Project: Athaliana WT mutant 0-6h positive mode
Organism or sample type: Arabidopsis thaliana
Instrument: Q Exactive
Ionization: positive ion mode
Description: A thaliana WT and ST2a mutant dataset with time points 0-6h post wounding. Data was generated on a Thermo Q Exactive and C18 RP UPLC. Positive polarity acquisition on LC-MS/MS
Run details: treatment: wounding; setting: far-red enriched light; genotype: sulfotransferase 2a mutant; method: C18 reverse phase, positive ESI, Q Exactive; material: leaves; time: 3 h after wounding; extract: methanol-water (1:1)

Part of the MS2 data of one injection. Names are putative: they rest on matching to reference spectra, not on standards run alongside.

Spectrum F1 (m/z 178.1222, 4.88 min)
(178.1226,74) <precursor>
(155.0189,4)
(131.9742,1)
(119.0493,48) <C8H7O+ (C3H9N lost)>
(114.0375,4)
(91.0547,100) <C7H7+ (C4H9NO lost)>
(88.0220,2)
(71.9909,3)
(65.0393,2)
(59.0736,2)
(58.0658,24) <C3H8N+>
(55.0549,2)
What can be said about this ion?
The ion is C11H16NO+.
Ranked candidates for C11H16NO [M]+: 0.09 trimethyl-(2-oxo-1-phenylethyl)azanium, C[N+](C)(C)C(C=O)c1ccccc1; 0.09 (4-formylphenyl)methyl-trimethylazanium, C[N+](C)(C)Cc1ccc(C=O)cc1; 0.07 trimethyl(phenacyl)azanium, C[N+](C)(C)CC(=O)c1ccccc1; 0.75 something else

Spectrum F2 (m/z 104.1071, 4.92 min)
(104.1073,100) <precursor>
(102.0223,1)
(97.0080,3)
(86.0969,19) <C5H12N+ (H2O lost)>
(86.0606,2)
(81.0149,5)
(78.9975,1)
(72.0284,1)
(72.0096,2)
(71.0736,1)
(71.0297,1)
(70.9150,1)
(69.0705,8) <C5H9+ (H2O + NH3 lost)>
(69.0341,1)
(60.9583,17)
(60.0814,39) <C3H10N+ (C2H4O lost)>
(59.0736,1)
(59.0498,1)
(58.0658,12) <C3H8N+ (C2H6O lost)>
(57.9622,1)
What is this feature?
The ion is C5H14NO+. Class: Organonitrogen compounds.

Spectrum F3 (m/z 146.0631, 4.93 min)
(146.0634,43) <precursor>
(129.0369,12) <C6H9OS+ (NH3 lost)>
(118.0651,4)
(116.9626,2)
(101.0423,31) <C5H9S+ (CH3NO lost)>
(100.0760,3)
(98.0604,26) <C5H8NO+ (CH4S lost)>
(96.8552,2)
(94.9747,2)
(91.0546,3)
(88.1078,2)
(87.0268,38) <C4H7S+ (C2H5NO lost)>
(86.9906,3)
(85.0110,3)
(82.0657,44) <C5H8N+ (CH4OS lost)>
(81.0340,11) <C5H5O+ (CH7NS lost)>
(80.0499,3)
(75.0269,12) <C3H7S+ (C3H5NO lost)>
(70.0657,8) <C4H8N+ (C2H4OS lost)>
(68.8866,3)
(67.0548,3)
(65.0062,28) <CH5OS+ (C5H7N lost)>
(61.0113,54) <C2H5S+ (C4H7NO lost)>
(58.9957,7) <C2H3S+ (C4H9NO lost)>
(56.0502,4)
(55.0549,100) <C4H7+ (C2H5NOS lost)>
(54.0345,6) <C3H4N+ (C3H8OS lost)>
(53.0392,5) <C4H5+ (C2H7NOS lost)>
What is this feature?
The ion is C6H12NOS+. Class: Sulfoxides.

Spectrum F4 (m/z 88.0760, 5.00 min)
(88.0762,49) <precursor>
(71.0497,9) <C4H7O+ (NH3 lost)>
(71.0133,4)
(70.0657,84) <C4H8N+ (H2O lost)>
(60.0450,100) <C2H6NO+ (C2H4 lost)>
(56.0502,1)
(53.0393,5) <C4H5+ (H2O + NH3 lost)>
Which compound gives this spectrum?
Likely formula C4H9NO ([M+H]+, ion C4H10NO+).
Ranked candidates for C4H9NO [M+H]+: 0.41 N-ethylacetamide, CCNC(C)=O; 0.06 3-methylazetidin-2-ol, CC1CNC1O; 0.06 1-methylazetidin-2-ol, CN1CCC1O; 0.04 2-methylazetidin-2-ol, CC1(O)CCN1; 0.43 something else

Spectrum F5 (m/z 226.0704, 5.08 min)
(226.0710,3) <precursor>
(209.0443,67) <C10H9O5+ (NH3 lost)>
(208.0604,5)
(191.0337,5) <C10H7O4+ (H2O + NH3 lost)>
(180.0655,100) <C9H10NO3+ (CH2O2 lost)>
(167.0338,60) <C8H7O4+ (C2H5NO lost)>
(163.0389,16) <C9H7O3+ (CH5NO2 lost)>
(162.0549,89) <C9H8NO2+ (CH2O2 + H2O lost)>
(149.0233,9)
(147.0441,3) <C9H7O2+ (CH5NO3 lost)>
(145.0284,5) <C9H5O2+ (CH7NO3 lost)>
(144.0444,7)
(135.0441,6) <C8H7O2+ (C2H5NO3 lost)>
(134.0601,39) <C8H8NO+ (C2H4O4 lost)>
(121.0286,14) <C7H5O2+>
(120.0447,4)
(119.0493,5) <C8H7O+>
(117.0337,3) <C8H5O+>
(116.0497,5)
(111.0443,2) <C6H7O2+>
(107.0494,9) <C7H7O+>
(106.0654,17) <C7H8N+>
(93.0339,3) <C6H5O+>
(91.0547,9) <C7H7+>
(89.0390,2) <C7H5+>
(84.9602,2)
(79.0547,8) <C6H7+>
(65.0392,6) <C5H5+>
Best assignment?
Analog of dopa (NC(Cc1ccc(O)c(O)c1)C(=O)O); mass difference +27.9949, +CO. So [M+H]+ of C10H11NO5. The link is tentative.

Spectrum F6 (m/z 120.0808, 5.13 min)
(120.0810,100) <precursor>
(118.0653,1)
(105.0450,1)
(103.0546,77) <C8H7+ (NH3 lost)>
(102.0468,1)
(95.0496,6)
(93.0703,11) <C7H9+ (HCN lost)>
(91.0546,9) <C7H7+ (CH3N lost)>
(77.0391,8) <C6H5+ (C2H5N lost)>
(53.0393,1)
Identity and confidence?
The ion is C8H10N+.

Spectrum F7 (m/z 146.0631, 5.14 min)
(146.0635,37) <precursor>
(129.0371,8) <C6H9OS+ (NH3 lost)>
(118.0655,3)
(103.9022,2)
(101.0423,32) <C5H9S+ (CH3NO lost)>
(100.0761,3)
(99.1182,2)
(98.0605,23) <C5H8NO+ (CH4S lost)>
(87.0268,33) <C4H7S+ (C2H5NO lost)>
(85.0110,2)
(82.0657,37) <C5H8N+ (CH4OS lost)>
(81.0340,10) <C5H5O+ (CH7NS lost)>
(75.0269,13) <C3H7S+ (C3H5NO lost)>
(72.0449,2)
(70.0657,9) <C4H8N+ (C2H4OS lost)>
(67.0549,4) <C5H7+ (CH5NOS lost)>
(65.8830,2)
(65.0062,33) <CH5OS+ (C5H7N lost)>
(61.0113,54) <C2H5S+ (C4H7NO lost)>
(58.9957,8) <C2H3S+ (C4H9NO lost)>
(56.0501,2)
(55.0549,100) <C4H7+ (C2H5NOS lost)>
(54.0345,4)
(53.0393,6) <C4H5+ (C2H7NOS lost)>
Annotation?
The ion is C6H12NOS+. Class: Sulfoxides.

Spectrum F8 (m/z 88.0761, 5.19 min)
(88.0762,49) <precursor>
(71.0497,8) <C4H7O+ (NH3 lost)>
(71.0134,4)
(70.0657,77) <C4H8N+ (H2O lost)>
(60.0450,100) <C2H6NO+ (C2H4 lost)>
(53.0393,6) <C4H5+ (H2O + NH3 lost)>
(53.0029,1)
Which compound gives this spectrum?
Likely formula C4H9NO ([M+H]+, ion C4H10NO+).
Ranked candidates for C4H9NO [M+H]+: 0.41 N-ethylacetamide, CCNC(C)=O; 0.06 3-methylazetidin-2-ol, CC1CNC1O; 0.06 1-methylazetidin-2-ol, CN1CCC1O; 0.04 2-methylazetidin-2-ol, CC1(O)CCN1; 0.43 something else

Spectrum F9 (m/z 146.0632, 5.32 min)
(146.0634,32) <precursor>
(129.0370,8) <C6H9OS+ (NH3 lost)>
(123.0230,2)
(122.0194,3)
(101.0423,32) <C5H9S+ (CH3NO lost)>
(98.0604,20) <C5H8NO+ (CH4S lost)>
(91.0547,2)
(87.0268,31) <C4H7S+ (C2H5NO lost)>
(86.9904,2)
(85.0111,2)
(82.9790,1)
(82.0656,36) <C5H8N+ (CH4OS lost)>
(81.0341,11) <C5H5O+ (CH7NS lost)>
(80.0499,1)
(80.0289,1)
(75.0268,10) <C3H7S+ (C3H5NO lost)>
(72.0449,2)
(70.0657,7) <C4H8N+ (C2H4OS lost)>
(67.0548,2)
(65.0062,28) <CH5OS+ (C5H7N lost)>
(61.0113,50) <C2H5S+ (C4H7NO lost)>
(58.9956,6) <C2H3S+ (C4H9NO lost)>
(56.0501,2)
(55.0549,100) <C4H7+ (C2H5NOS lost)>
(55.0185,2)
(54.0345,5) <C3H4N+ (C3H8OS lost)>
(53.0392,7) <C4H5+ (C2H7NOS lost)>
Best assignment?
The ion is C6H12NOS+. Class: Sulfoxides.

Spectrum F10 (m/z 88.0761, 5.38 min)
(88.0762,48) <precursor>
(71.0497,9) <C4H7O+ (NH3 lost)>
(71.0133,5)
(70.0657,78) <C4H8N+ (H2O lost)>
(60.0450,100) <C2H6NO+ (C2H4 lost)>
(56.0501,2)
(53.0393,5) <C4H5+ (H2O + NH3 lost)>
Which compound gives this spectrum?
Likely formula C4H9NO ([M+H]+, ion C4H10NO+).
Ranked candidates for C4H9NO [M+H]+: 0.41 N-ethylacetamide, CCNC(C)=O; 0.06 3-methylazetidin-2-ol, CC1CNC1O; 0.06 1-methylazetidin-2-ol, CN1CCC1O; 0.04 2-methylazetidin-2-ol, CC1(O)CCN1; 0.43 something else

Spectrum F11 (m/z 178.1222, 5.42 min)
(178.1226,73) <precursor>
(160.0757,1)
(160.0390,4)
(150.0141,2)
(147.0313,2)
(144.0555,2)
(134.0601,48) <C8H8NO+ (C3H8 lost)>
(133.0522,8)
(132.0445,19)
(122.0194,2)
(119.0493,49) <C8H7O+ (C3H9N lost)>
(117.0575,2)
(114.0374,6)
(107.0494,11) <C7H7O+ (C4H9N lost)>
(106.0654,6) <C7H8N+ (C4H8O lost)>
(105.0337,3)
(104.0499,2)
(95.0496,2)
(91.0547,100) <C7H7+ (C4H9NO lost)>
(88.0219,3)
(79.0547,3)
(74.9282,1)
(71.9909,6)
(65.0392,3)
(59.0736,2)
(58.0658,22) <C3H8N+>
(56.9655,1)
(55.0549,2)
Which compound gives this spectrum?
The ion is C11H16NO+.
Ranked candidates for C11H16NO [M]+: 0.09 trimethyl-(2-oxo-1-phenylethyl)azanium, C[N+](C)(C)C(C=O)c1ccccc1; 0.09 (4-formylphenyl)methyl-trimethylazanium, C[N+](C)(C)Cc1ccc(C=O)cc1; 0.07 trimethyl(phenacyl)azanium, C[N+](C)(C)CC(=O)c1ccccc1; 0.75 something else

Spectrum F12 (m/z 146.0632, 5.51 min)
(146.0635,36) <precursor>
(132.8285,2)
(129.0368,12) <C6H9OS+ (NH3 lost)>
(128.0757,2)
(122.0194,4)
(118.0655,3)
(101.0423,30) <C5H9S+ (CH3NO lost)>
(98.0604,23) <C5H8NO+ (CH4S lost)>
(91.0546,2)
(87.0268,33) <C4H7S+ (C2H5NO lost)>
(85.0111,3)
(82.0656,39) <C5H8N+ (CH4OS lost)>
(81.0340,12) <C5H5O+ (CH7NS lost)>
(78.9976,2)
(75.0269,10) <C3H7S+ (C3H5NO lost)>
(70.0657,10) <C4H8N+ (C2H4OS lost)>
(67.0549,5) <C5H7+ (CH5NOS lost)>
(65.0062,33) <CH5OS+ (C5H7N lost)>
(61.0113,48) <C2H5S+ (C4H7NO lost)>
(58.9957,7) <C2H3S+ (C4H9NO lost)>
(55.0549,100) <C4H7+ (C2H5NOS lost)>
(54.0345,4) <C3H4N+ (C3H8OS lost)>
(53.0394,2)
(52.9924,2)
Annotation?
The ion is C6H12NOS+. Class: Sulfoxides.

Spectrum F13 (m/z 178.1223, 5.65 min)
(178.1227,81) <precursor>
(166.9338,1)
(160.0392,5)
(150.0266,2)
(132.0445,17)
(122.0194,3)
(119.0494,45) <C8H7O+ (C3H9N lost)>
(114.0375,6)
(105.0339,1)
(104.0498,9) <C7H6N+ (C4H10O lost)>
(103.0232,1)
(97.0079,2)
(96.9926,1)
(91.0547,100) <C7H7+ (C4H9NO lost)>
(88.0221,6)
(71.9909,5)
(65.0392,3)
(59.0736,3)
(58.0658,26) <C3H8N+>
(56.9654,3)
(55.0548,3)
What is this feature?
The ion is C11H16NO+.
Ranked candidates for C11H16NO [M]+: 0.09 trimethyl-(2-oxo-1-phenylethyl)azanium, C[N+](C)(C)C(C=O)c1ccccc1; 0.09 (4-formylphenyl)methyl-trimethylazanium, C[N+](C)(C)Cc1ccc(C=O)cc1; 0.07 trimethyl(phenacyl)azanium, C[N+](C)(C)CC(=O)c1ccccc1; 0.75 something else

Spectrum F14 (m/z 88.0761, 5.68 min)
(88.0762,45) <precursor>
(71.0497,8) <C4H7O+ (NH3 lost)>
(71.0133,3)
(70.0657,77) <C4H8N+ (H2O lost)>
(60.0450,100) <C2H6NO+ (C2H4 lost)>
(56.0502,1)
(53.0393,5) <C4H5+ (H2O + NH3 lost)>
Which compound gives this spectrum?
Likely formula C4H9NO ([M+H]+, ion C4H10NO+).
Ranked candidates for C4H9NO [M+H]+: 0.41 N-ethylacetamide, CCNC(C)=O; 0.06 3-methylazetidin-2-ol, CC1CNC1O; 0.06 1-methylazetidin-2-ol, CN1CCC1O; 0.04 2-methylazetidin-2-ol, CC1(O)CCN1; 0.43 something else

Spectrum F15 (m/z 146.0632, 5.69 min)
(146.0635,34) <precursor>
(146.0599,20)
(129.0371,7) <C6H9OS+ (NH3 lost)>
(123.0228,4)
(122.0195,4)
(118.0654,8)
(117.0575,2)
(113.9557,2)
(101.0423,30) <C5H9S+ (CH3NO lost)>
(98.0605,20) <C5H8NO+ (CH4S lost)>
(91.0546,4)
(87.0268,33) <C4H7S+ (C2H5NO lost)>
(82.0657,34) <C5H8N+ (CH4OS lost)>
(81.0341,9) <C5H5O+ (CH7NS lost)>
(75.0269,9) <C3H7S+ (C3H5NO lost)>
(72.0451,2)
(70.0657,11) <C4H8N+ (C2H4OS lost)>
(67.0549,5) <C5H7+ (CH5NOS lost)>
(65.0062,32) <CH5OS+ (C5H7N lost)>
(61.0113,54) <C2H5S+ (C4H7NO lost)>
(60.9872,2)
(58.9957,7) <C2H3S+ (C4H9NO lost)>
(55.0549,100) <C4H7+ (C2H5NOS lost)>
(54.0345,4)
(53.0392,4) <C4H5+ (C2H7NOS lost)>
Best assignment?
The ion is C6H12NOS+. Class: Sulfoxides.

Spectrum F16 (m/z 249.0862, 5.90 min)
(220.0069,3)
(205.0971,34) <C11H13N2O2+ (CO2 lost)>
(202.9615,3)
(197.9630,2)
(193.1223,2)
(188.0707,10) <C11H10NO2+ (CH3NO2 lost)>
(170.0600,7) <C11H8NO+ (CH5NO3 lost)>
(160.0756,3)
(159.0916,47) <C10H11N2+ (C2H2O4 lost)>
(146.0599,5) <C9H8NO+>
(144.0808,3)
(142.0652,9) <C10H8N+>
(132.0809,17) <C9H10N+>
(130.0652,100) <C9H8N+>
(118.0653,54) <C8H8N+>
(117.0575,18) <C8H7N+•>
(116.0497,5) <C8H6N+>
(115.0545,6) <C9H7+>
(103.0546,4) <C8H7+>
(91.0547,7) <C7H7+>
(88.0398,21) <C3H6NO2+>
(85.0289,2)
(84.9602,7)
(70.0293,3)
(69.0341,2)
(58.9958,2)
(56.9655,4)
(55.9351,3)
Identity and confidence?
Likely formula C12H12N2O4 ([M+H]+, ion C12H13N2O4+). Class: Carboxylic acids and derivatives.

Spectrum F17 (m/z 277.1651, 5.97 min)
(277.1656,26) <precursor>
(260.1391,11) <C14H18N3O2+ (NH3 lost)>
(235.1440,1) <C13H19N2O2+ (CH2N2 lost)>
(230.9566,3)
(218.1173,5)
(217.1332,5)
(212.9461,3)
(147.0440,100) <C9H7O2+ coumaroyl acylium>
(119.0493,38) <C8H7O+ from *C=Cc1ccc(O)cc1>
(115.0868,5) <C5H11N2O+>
(114.1028,13) <C5H12N3+ from *CCCCN=C(N)N>
(97.0764,1)
(91.0547,17) <C7H7+ benzyl/tropylium>
(84.9602,7)
(72.0814,6) <C4H10N+>
(65.0392,1) <C5H5+>
Best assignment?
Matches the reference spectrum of Coumaroyl agmatine. Formula C14H20N4O2, ion [M+H]+, structure c1(O)ccc(C=CC(=O)NCCCCN=C(N)N)cc1. Class: Phenylpropanoids and polyketides / Cinnamic acids and derivatives.

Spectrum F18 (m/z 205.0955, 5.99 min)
(205.0969,10) <precursor>
(188.0704,86) <C11H10NO2+ (NH3 lost)>
(170.0599,15) <C11H8NO+ (H2O + NH3 lost)>
(163.9402,8)
(160.0789,97)
(159.0916,16) <C10H11N2+ (CH2O2 lost)>
(146.0599,84) <C9H8NO+ (C2H5NO lost)>
(144.0807,18) <C10H10N+ (CH3NO2 lost)>
(143.0729,20) <C10H9N+•>
(132.0807,19) <C9H10N+ (C2H3NO2 lost)>
(130.0651,19) <C9H8N+ (C2H5NO2 lost)>
(128.9508,9)
(118.0653,100) <C8H8N+ (C3H5NO2 lost)>
(117.0574,11) <C8H7N+•>
(115.0578,11)
(115.0545,14) <C9H7+ (C2H6N2O2 lost)>
(98.9757,8)
(96.0811,25) <C6H10N+>
(95.0496,8) <C6H7O+>
(91.0546,16) <C7H7+>
(79.0547,11) <C6H7+>
(72.9377,10)
(69.0705,23) <C5H9+>
(67.0548,12) <C5H7+>
(65.0062,11)
(56.9654,25)
(55.9350,17)
(55.0549,13) <C4H7+>
Annotation?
Likely formula C11H12N2O2 ([M+H]+, ion C11H13N2O2+).
Ranked candidates for C11H12N2O2 [M+H]+: 0.13 Tryptophan, NC(Cc1c[nH]c2ccccc12)C(=O)O; 0.87 something else

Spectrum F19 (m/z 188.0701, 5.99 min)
(188.0705,27) <precursor>
(170.0598,9) <C11H8NO+ (H2O lost)>
(146.0599,84) <C9H8NO+ (C2H2O lost)>
(145.0602,7)
(144.0807,26) <C10H10N+ (CO2 lost)>
(143.0728,22) <C10H9N+•>
(142.0651,13) <C10H8N+ (CH2O2 lost)>
(124.1122,40)
(124.0149,8)
(118.0653,100) <C8H8N+ (C3H2O2 lost)>
(117.0699,5) <C9H9+ (C2HNO2 lost)>
(115.0543,16) <C9H7+ (C2H3NO2 lost)>
(107.0858,15)
(96.0812,9)
(91.0546,26) <C7H7+ (C4H3NO2 lost)>
(88.0219,8)
(84.9602,20)
(83.0860,12)
(82.0656,17)
(81.0704,17)
(79.0548,51) <C6H7+>
(70.0406,7)
(67.0549,17) <C5H7+>
(65.0062,19)
(58.0657,5)
(56.9654,14)
(55.9351,5)
(55.0548,27)
Which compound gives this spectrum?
The ion is C11H10NO2+.

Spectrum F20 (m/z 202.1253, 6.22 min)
(202.1258,100) <precursor>
(138.1277,45) <C9H16N+ (CH4OS lost)>
(123.1045,2)
(121.1013,9) <C9H13+ (CH7NOS lost)>
(110.0966,2)
(109.0888,3)
(101.9501,2)
(96.0812,18) <C6H10N+>
(95.0859,13) <C7H11+>
(95.0495,4)
(94.0656,2)
(93.0703,39) <C7H9+>
(91.0546,6)
(84.0813,3)
(83.0735,3)
(82.0656,21) <C5H8N+>
(81.0704,10) <C6H9+>
(81.0578,3)
(79.0548,22) <C6H7+>
(72.0814,3)
(70.0657,4)
(69.0705,11)
(67.0549,13)
(65.0062,17)
(58.0658,4)
(57.0706,2)
(56.0502,4)
(55.0549,16)
Best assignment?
Formula C10H19NOS, ion [M+H]+. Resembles 9-methanesulfinylnonanenitrile (C(CCC#N)CCCCCS(C)=O) but not peak for peak; possibly an isomer. Class: Organosulfur compounds > Sulfoxides.

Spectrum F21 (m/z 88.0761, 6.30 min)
(88.0762,48) <precursor>
(71.0498,9) <C4H7O+ (NH3 lost)>
(71.0134,5)
(70.0657,82) <C4H8N+ (H2O lost)>
(60.0450,100) <C2H6NO+ (C2H4 lost)>
(53.0393,8) <C4H5+ (H2O + NH3 lost)>
Which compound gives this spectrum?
Likely formula C4H9NO ([M+H]+, ion C4H10NO+).
Ranked candidates for C4H9NO [M+H]+: 0.41 N-ethylacetamide, CCNC(C)=O; 0.06 3-methylazetidin-2-ol, CC1CNC1O; 0.06 1-methylazetidin-2-ol, CN1CCC1O; 0.04 2-methylazetidin-2-ol, CC1(O)CCN1; 0.43 something else

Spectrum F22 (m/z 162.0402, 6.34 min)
(162.0405,40) <precursor>
(134.0602,2)
(115.0454,2)
(114.0374,18) <C5H8NS+ (CH4S lost)>
(103.0580,11) <C5H11S+ (CHNS lost)>
(102.9707,3)
(100.0761,4)
(98.9757,2)
(98.0604,3)
(97.0110,4) <C5H5S+ (CH7NS lost)>
(88.0220,3)
(87.0268,33) <C4H7S+ (C2H5NS lost)>
(85.0112,3)
(84.9602,14)
(83.0735,3)
(82.0657,92) <C5H8N+ (CH4S2 lost)>
(81.0579,2)
(81.0010,23)
(80.9832,26) <CH5S2+ (C5H7N lost)>
(80.0500,6) <C5H6N+ (CH6S2 lost)>
(72.9377,2)
(62.9905,8)
(61.0113,13) <C2H5S+>
(58.9957,3)
(56.9654,3)
(55.0549,100) <C4H7+>
(54.0345,6) <C3H4N+>
(53.0393,4) <C4H5+>
What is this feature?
Likely formula C6H11NS2 ([M+H]+, ion C6H12NS2+). Class: Organic disulfides.
Ranked candidates for C6H11NS2 [M+H]+: 0.22 5-(methyldisulfanyl)pentanenitrile, CSSCCCCC#N; 0.03 4-(Methylthio)butyl thiocyanate, CSCCCCSC#N; 0.75 something else
